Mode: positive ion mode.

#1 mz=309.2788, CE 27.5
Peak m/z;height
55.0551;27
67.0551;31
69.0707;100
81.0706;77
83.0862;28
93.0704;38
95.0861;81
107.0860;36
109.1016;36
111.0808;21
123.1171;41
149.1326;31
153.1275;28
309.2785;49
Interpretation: Composition C20H37O2+; not identified further.
Assigned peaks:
309.2785 C20H37O2+ precursor
153.1275 C10H17O+
149.1326 C11H17+
123.1171 C9H15+
111.0808 C7H11O+
109.1016 C8H13+
107.0860 C8H11+
95.0861 C7H11+
93.0704 C7H9+
83.0862 C6H11+
81.0706 C6H9+
69.0707 C5H9+
67.0551 C5H7+
55.0551 C4H7+

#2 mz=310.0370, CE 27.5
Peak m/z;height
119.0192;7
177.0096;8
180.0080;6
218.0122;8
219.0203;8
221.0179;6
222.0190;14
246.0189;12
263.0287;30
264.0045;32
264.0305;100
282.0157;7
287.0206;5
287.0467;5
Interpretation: No annotation.

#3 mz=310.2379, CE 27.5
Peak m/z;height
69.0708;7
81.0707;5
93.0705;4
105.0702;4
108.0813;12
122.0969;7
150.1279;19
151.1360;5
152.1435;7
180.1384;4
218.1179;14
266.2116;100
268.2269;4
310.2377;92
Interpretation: Composition C18H32NO3+; not identified further.
Assigned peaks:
310.2377 C18H32NO3+ precursor
268.2269 C16H30NO2+
266.2116 C16H28NO2+
180.1384 C11H18NO+
152.1435 C10H18N+
150.1279 C10H16N+
122.0969 C8H12N+
108.0813 C7H10N+
105.0702 C8H9+
81.0707 C6H9+
69.0708 C5H9+

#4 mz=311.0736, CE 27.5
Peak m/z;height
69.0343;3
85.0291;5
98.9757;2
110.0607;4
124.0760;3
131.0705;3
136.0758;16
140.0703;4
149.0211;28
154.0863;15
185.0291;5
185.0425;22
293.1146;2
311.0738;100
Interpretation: Likely formula C12H16O8 ([M+Na]+, ion C12H16NaO8+).
Assigned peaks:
311.0738 C12H16NaO8+ precursor
185.0425 C6H10NaO5+
185.0291 C4H9O8+
149.0211 C6H6NaO3+
131.0705 C6H11O3+
85.0291 C4H5O2+
69.0343 C4H5O+

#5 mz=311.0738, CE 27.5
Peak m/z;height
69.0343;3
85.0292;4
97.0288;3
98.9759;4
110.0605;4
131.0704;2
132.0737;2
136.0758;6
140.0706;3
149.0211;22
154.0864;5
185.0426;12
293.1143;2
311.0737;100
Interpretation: Likely formula C12H16O8 ([M+Na]+, ion C12H16NaO8+).
Assigned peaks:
311.0737 C12H16NaO8+ precursor
185.0426 C6H10NaO5+
149.0211 C6H6NaO3+
131.0704 C6H11O3+
97.0288 C5H5O2+
85.0292 C4H5O2+
69.0343 C4H5O+

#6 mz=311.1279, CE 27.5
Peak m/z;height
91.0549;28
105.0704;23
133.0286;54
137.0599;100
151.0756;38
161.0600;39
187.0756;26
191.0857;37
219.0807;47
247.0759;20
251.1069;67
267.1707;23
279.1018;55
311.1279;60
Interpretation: Composition C19H19O4+; not identified further.
Assigned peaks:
311.1279 C19H19O4+ precursor
279.1018 C18H15O3+
251.1069 C17H15O2+
247.0759 C17H11O2+
219.0807 C16H11O+
191.0857 C15H11+
187.0756 C12H11O2+
161.0600 C10H9O2+
151.0756 C9H11O2+
137.0599 C8H9O2+
133.0286 C8H5O2+
105.0704 C8H9+
91.0549 C7H7+

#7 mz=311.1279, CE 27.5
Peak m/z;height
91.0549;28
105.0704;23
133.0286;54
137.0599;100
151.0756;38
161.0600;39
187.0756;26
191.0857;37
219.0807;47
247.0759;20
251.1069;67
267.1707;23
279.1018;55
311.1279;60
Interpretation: Composition C19H19O4+; not identified further.
Assigned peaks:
311.1279 C19H19O4+ precursor
279.1018 C18H15O3+
251.1069 C17H15O2+
247.0759 C17H11O2+
219.0807 C16H11O+
191.0857 C15H11+
187.0756 C12H11O2+
161.0600 C10H9O2+
151.0756 C9H11O2+
137.0599 C8H9O2+
133.0286 C8H5O2+
105.0704 C8H9+
91.0549 C7H7+

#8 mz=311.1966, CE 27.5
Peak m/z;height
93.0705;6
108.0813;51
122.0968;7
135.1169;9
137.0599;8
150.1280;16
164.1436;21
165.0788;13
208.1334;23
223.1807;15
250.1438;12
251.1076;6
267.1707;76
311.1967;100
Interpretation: Tentative composition C16H27N2O4+.
Assigned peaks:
311.1967 C16H27N2O4+ precursor
267.1707 C14H23N2O3+
250.1438 C14H20NO3+
223.1807 C13H23N2O+
208.1334 C12H18NO2+
165.0788 C9H11NO2+•
164.1436 C11H18N+
150.1280 C10H16N+
137.0599 C8H9O2+
135.1169 C10H15+
122.0968 C8H12N+
108.0813 C7H10N+
93.0705 C7H9+

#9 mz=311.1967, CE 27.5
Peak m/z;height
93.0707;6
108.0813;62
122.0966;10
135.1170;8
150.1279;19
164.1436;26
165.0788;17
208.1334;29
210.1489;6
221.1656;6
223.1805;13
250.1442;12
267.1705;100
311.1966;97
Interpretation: Tentative composition C16H27N2O4+.
Assigned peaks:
311.1966 C16H27N2O4+ precursor
267.1705 C14H23N2O3+
250.1442 C14H20NO3+
223.1805 C13H23N2O+
221.1656 C13H21N2O+
210.1489 C12H20NO2+
208.1334 C12H18NO2+
165.0788 C9H11NO2+•
164.1436 C11H18N+
150.1279 C10H16N+
135.1170 C10H15+
122.0966 C8H12N+
108.0813 C7H10N+
93.0707 C7H9+

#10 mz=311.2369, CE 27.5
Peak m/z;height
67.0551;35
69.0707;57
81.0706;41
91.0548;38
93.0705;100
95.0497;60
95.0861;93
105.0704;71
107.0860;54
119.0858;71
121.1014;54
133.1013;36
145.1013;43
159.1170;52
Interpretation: Composition C22H31O+; not identified further.
Assigned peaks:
159.1170 C12H15+
145.1013 C11H13+
133.1013 C10H13+
121.1014 C9H13+
119.0858 C9H11+
107.0860 C8H11+
105.0704 C8H9+
95.0861 C7H11+
95.0497 C6H7O+
93.0705 C7H9+
91.0548 C7H7+
81.0706 C6H9+
69.0707 C5H9+
67.0551 C5H7+
Chance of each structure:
Desogestrel, C#CC1(O)CCC2C3CCC4=CCCCC4C3C(=C)CC21CC as [M+H]+, p=0.07
CC(C=CC=C(C)C1=CC2=C(C)CCCC2(C)CCC1)=CC=O as [M+H]+, p=0.07
CC(C=CC=C(C)C1=CC2=C(CCC1)CCCC2(C)C)=CC=O as [M+H]+, p=0.06
CC12Cc3cocc3CC1CCC1C2CCC2(C)C1CCC2(C)O as [M+H-H2O]+, p=0.04
something else, p=0.76

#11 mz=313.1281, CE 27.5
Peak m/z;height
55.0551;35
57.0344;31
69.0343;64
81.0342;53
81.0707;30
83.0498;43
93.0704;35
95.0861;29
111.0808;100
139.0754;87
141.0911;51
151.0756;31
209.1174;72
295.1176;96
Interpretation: Composition C15H21O7+; not identified further.
Assigned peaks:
295.1176 C15H19O6+
209.1174 C12H17O3+
151.0756 C9H11O2+
141.0911 C8H13O2+
139.0754 C8H11O2+
111.0808 C7H11O+
95.0861 C7H11+
93.0704 C7H9+
83.0498 C5H7O+
81.0707 C6H9+
81.0342 C5H5O+
69.0343 C4H5O+
57.0344 C3H5O+
55.0551 C4H7+

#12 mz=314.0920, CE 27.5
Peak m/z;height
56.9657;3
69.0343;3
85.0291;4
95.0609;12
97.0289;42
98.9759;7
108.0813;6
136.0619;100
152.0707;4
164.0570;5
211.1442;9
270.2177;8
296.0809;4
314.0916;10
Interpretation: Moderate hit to 5'-Deoxy-5'-(methylsulfinyl)adenosine, CS(=O)CC1OC(n2cnc3c(N)ncnc32)C(O)C1O; C11H15N5O4S as [M+H]+. The formula is firmer than the structure. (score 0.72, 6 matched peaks).
Assigned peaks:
314.0916 C11H16N5O4S+ precursor
164.0570 C6H6N5O+
152.0707 C8H10NO2+
136.0619 C5H6N5+
97.0289 C5H5O2+
69.0343 C4H5O+

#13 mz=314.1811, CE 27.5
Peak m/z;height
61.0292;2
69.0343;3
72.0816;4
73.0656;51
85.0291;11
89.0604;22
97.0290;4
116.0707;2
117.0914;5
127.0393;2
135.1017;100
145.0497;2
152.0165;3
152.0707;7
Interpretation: Likely formula C12H24O8 ([M+NH4]+, ion C12H28NO8+). Class: Organooxygen compounds.
Assigned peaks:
152.0707 C8H10NO2+
135.1017 C6H15O3+
117.0914 C6H13O2+
97.0290 C5H5O2+
89.0604 C4H9O2+
85.0291 C4H5O2+
73.0656 C4H9O+
Chance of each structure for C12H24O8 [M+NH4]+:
CCOCCOCCOC1OC(CO)C(O)C(O)C1O (in silico), p=0.18
something else, p=0.82

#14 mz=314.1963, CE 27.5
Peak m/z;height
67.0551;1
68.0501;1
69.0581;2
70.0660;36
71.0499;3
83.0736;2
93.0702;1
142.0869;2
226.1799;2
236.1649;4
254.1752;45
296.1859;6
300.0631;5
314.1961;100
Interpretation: Composition C16H28NO5+; not identified further.
Assigned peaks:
314.1961 C16H28NO5+ precursor
296.1859 C16H26NO4+
254.1752 C14H24NO3+
236.1649 C14H22NO2+
226.1799 C13H24NO2+
71.0499 C4H7O+
70.0660 C4H8N+

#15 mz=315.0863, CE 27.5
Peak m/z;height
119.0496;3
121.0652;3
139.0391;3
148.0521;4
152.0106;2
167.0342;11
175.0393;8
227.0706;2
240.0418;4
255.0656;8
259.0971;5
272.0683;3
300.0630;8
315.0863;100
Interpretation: Composition C17H15O6+; not identified further.
Assigned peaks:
315.0863 C17H15O6+ precursor
300.0630 C16H12O6+•
272.0683 C15H12O5+•
259.0971 C15H15O4+
255.0656 C15H11O4+
240.0418 C14H8O4+•
227.0706 C14H11O3+
175.0393 C10H7O3+
167.0342 C8H7O4+
152.0106 C7H4O4+•
148.0521 C9H8O2+•
139.0391 C7H7O3+
121.0652 C8H9O+
119.0496 C8H7O+

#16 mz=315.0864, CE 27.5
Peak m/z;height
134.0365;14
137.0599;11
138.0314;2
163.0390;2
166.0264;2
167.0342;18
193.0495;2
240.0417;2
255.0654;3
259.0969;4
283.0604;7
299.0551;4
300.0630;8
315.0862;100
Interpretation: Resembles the [M+H]+ spectrum of 4,6-dihydroxy-2-[(3-hydroxy-4-methoxyphenyl)methylidene]-1-benzofuran-3-one (COc1ccc(C=C2Oc3cc(O)cc(O)c3C2=O)cc1O, m/z 301.0707); the precursor differs by +CH2. (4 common, 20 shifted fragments) Ion C17H15O6+, neutral C17H14O6. The scaffold is a hypothesis.
Assigned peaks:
315.0862 C17H15O6+ precursor
300.0630 C16H12O6+•
299.0551 C16H11O6+
283.0604 C16H11O5+
259.0969 C15H15O4+
255.0654 C15H11O4+
240.0417 C14H8O4+•
193.0495 C10H9O4+
167.0342 C8H7O4+
166.0264 C8H6O4+•
163.0390 C9H7O3+
137.0599 C8H9O2+
134.0365 C8H6O2+•

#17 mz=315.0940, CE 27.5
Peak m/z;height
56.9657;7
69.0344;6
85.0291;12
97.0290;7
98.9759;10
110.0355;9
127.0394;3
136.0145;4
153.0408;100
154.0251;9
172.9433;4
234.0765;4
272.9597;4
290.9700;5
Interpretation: Likely formula C11H14N4O7 ([M+H]+, ion C11H15N4O7+).
Assigned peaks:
154.0251 C5H4N3O3+
153.0408 C5H5N4O2+
110.0355 C4H4N3O+
97.0290 C5H5O2+
85.0291 C4H5O2+
69.0344 C4H5O+

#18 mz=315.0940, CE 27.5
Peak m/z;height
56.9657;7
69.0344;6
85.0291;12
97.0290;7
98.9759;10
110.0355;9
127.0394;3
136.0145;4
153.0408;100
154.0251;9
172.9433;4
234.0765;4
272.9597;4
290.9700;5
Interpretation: Likely formula C11H14N4O7 ([M+H]+, ion C11H15N4O7+).
Assigned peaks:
154.0251 C5H4N3O3+
153.0408 C5H5N4O2+
110.0355 C4H4N3O+
97.0290 C5H5O2+
85.0291 C4H5O2+
69.0344 C4H5O+

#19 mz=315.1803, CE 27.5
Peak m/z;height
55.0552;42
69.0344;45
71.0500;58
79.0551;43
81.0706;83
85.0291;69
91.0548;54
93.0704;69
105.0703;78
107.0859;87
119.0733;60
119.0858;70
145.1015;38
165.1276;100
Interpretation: Composition C16H27O6+; not identified further.
Assigned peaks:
165.1276 C11H17O+
145.1015 C11H13+
119.0858 C9H11+
107.0859 C8H11+
105.0703 C8H9+
93.0704 C7H9+
91.0548 C7H7+
85.0291 C4H5O2+
81.0706 C6H9+
79.0551 C6H7+
71.0500 C4H7O+
69.0344 C4H5O+
55.0552 C4H7+

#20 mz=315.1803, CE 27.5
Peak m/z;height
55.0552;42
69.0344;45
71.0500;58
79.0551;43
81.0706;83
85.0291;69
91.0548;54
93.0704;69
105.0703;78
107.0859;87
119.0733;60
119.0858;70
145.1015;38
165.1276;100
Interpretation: Composition C16H27O6+; not identified further.
Assigned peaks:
165.1276 C11H17O+
145.1015 C11H13+
119.0858 C9H11+
107.0859 C8H11+
105.0703 C8H9+
93.0704 C7H9+
91.0548 C7H7+
85.0291 C4H5O2+
81.0706 C6H9+
79.0551 C6H7+
71.0500 C4H7O+
69.0344 C4H5O+
55.0552 C4H7+

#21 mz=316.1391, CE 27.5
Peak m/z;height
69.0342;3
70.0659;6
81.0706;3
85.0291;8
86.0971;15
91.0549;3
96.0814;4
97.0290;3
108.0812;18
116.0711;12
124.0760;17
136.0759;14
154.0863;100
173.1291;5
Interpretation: Composition C14H22NO7+; not identified further.
Assigned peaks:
154.0863 C8H12NO2+
136.0759 C8H10NO+
124.0760 C7H10NO+
116.0711 C5H10NO2+
108.0812 C7H10N+
96.0814 C6H10N+
86.0971 C5H12N+
85.0291 C4H5O2+
70.0659 C4H8N+

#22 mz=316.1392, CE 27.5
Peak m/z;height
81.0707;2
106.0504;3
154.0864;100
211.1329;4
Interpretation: Composition C14H22NO7+; not identified further.
Assigned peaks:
211.1329 C12H19O3+
154.0864 C8H12NO2+

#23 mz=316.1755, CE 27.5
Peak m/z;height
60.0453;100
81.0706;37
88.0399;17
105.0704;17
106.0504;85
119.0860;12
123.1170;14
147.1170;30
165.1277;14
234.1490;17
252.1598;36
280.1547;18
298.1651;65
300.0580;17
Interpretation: Likely formula C15H25NO6 ([M+H]+, ion C15H26NO6+).
Assigned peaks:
298.1651 C15H24NO5+
280.1547 C15H22NO4+
252.1598 C14H22NO3+
234.1490 C14H20NO2+
165.1277 C11H17O+
147.1170 C11H15+
123.1170 C9H15+
119.0860 C9H11+
106.0504 C3H8NO3+
105.0704 C8H9+
88.0399 C3H6NO2+
81.0706 C6H9+
60.0453 C2H6NO+

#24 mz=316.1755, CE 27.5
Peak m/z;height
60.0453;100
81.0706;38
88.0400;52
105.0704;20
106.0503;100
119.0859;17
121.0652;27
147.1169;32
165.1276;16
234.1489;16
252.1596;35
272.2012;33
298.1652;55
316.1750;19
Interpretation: Likely formula C15H25NO6 ([M+H]+, ion C15H26NO6+).
Assigned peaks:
316.1750 C15H26NO6+ precursor
298.1652 C15H24NO5+
252.1596 C14H22NO3+
234.1489 C14H20NO2+
165.1276 C11H17O+
147.1169 C11H15+
121.0652 C8H9O+
119.0859 C9H11+
106.0503 C3H8NO3+
105.0704 C8H9+
88.0400 C3H6NO2+
81.0706 C6H9+
60.0453 C2H6NO+

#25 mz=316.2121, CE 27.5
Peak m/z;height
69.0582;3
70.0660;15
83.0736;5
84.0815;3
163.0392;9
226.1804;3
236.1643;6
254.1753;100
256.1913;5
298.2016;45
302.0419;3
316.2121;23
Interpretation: Composition C16H30NO5+; not identified further.
Assigned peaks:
316.2121 C16H30NO5+ precursor
298.2016 C16H28NO4+
256.1913 C14H26NO3+
254.1753 C14H24NO3+
236.1643 C14H22NO2+
163.0392 C9H7O3+
70.0660 C4H8N+

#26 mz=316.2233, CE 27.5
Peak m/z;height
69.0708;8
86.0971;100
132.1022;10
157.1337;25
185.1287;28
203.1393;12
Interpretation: Likely formula C15H29N3O4 ([M+H]+, ion C15H30N3O4+).
Assigned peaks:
203.1393 C9H19N2O3+
185.1287 C9H17N2O2+
157.1337 C8H17N2O+
132.1022 C6H14NO2+
86.0971 C5H12N+
69.0708 C5H9+
Chance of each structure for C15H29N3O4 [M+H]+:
Leu-Ala-Leu, CC(C)CC(N)C(=O)NC(C)C(=O)NC(CC(C)C)C(=O)O, p=0.13
something else, p=0.87

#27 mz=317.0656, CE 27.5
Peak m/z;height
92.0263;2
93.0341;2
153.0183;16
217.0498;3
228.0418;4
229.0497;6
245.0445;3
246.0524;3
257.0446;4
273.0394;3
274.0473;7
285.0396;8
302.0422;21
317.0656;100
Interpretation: Composition C16H13O7+; not identified further. Class: Flavonoids.
Assigned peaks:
317.0656 C16H13O7+ precursor
302.0422 C15H10O7+•
285.0396 C15H9O6+
274.0473 C14H10O6+•
273.0394 C14H9O6+
257.0446 C14H9O5+
246.0524 C13H10O5+•
245.0445 C13H9O5+
229.0497 C13H9O4+
228.0418 C13H8O4+•
217.0498 C12H9O4+
153.0183 C7H5O4+
93.0341 C6H5O+
92.0263 C6H4O+•

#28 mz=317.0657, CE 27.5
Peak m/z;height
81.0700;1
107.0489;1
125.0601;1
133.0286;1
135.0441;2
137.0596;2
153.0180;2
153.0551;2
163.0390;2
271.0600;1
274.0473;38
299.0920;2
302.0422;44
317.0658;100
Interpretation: Composition C16H13O7+; not identified further. Class: Flavonoids.
Assigned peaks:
317.0658 C16H13O7+ precursor
302.0422 C15H10O7+•
274.0473 C14H10O6+•
153.0551 C8H9O3+
153.0180 C7H5O4+
137.0596 C8H9O2+
135.0441 C8H7O2+

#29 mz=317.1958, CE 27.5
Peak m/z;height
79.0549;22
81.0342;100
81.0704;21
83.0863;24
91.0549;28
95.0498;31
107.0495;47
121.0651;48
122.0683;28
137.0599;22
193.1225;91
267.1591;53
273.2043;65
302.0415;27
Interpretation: Likely formula C16H28O6 ([M+H]+, ion C16H29O6+).
Assigned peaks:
267.1591 C15H23O4+
137.0599 C8H9O2+
121.0651 C8H9O+
107.0495 C7H7O+
95.0498 C6H7O+
91.0549 C7H7+
83.0863 C6H11+
81.0704 C6H9+
81.0342 C5H5O+
79.0549 C6H7+

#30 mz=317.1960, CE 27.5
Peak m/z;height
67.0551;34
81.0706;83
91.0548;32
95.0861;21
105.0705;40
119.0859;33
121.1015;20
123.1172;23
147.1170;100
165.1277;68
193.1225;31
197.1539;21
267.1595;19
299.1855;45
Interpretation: Likely formula C16H28O6 ([M+H]+, ion C16H29O6+).
Assigned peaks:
299.1855 C16H27O5+
267.1595 C15H23O4+
197.1539 C12H21O2+
165.1277 C11H17O+
147.1170 C11H15+
123.1172 C9H15+
121.1015 C9H13+
119.0859 C9H11+
105.0705 C8H9+
95.0861 C7H11+
91.0548 C7H7+
81.0706 C6H9+
67.0551 C5H7+

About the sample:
Study organism: Robinia pseudoacacia
Acquired on: Q Exactive
Title: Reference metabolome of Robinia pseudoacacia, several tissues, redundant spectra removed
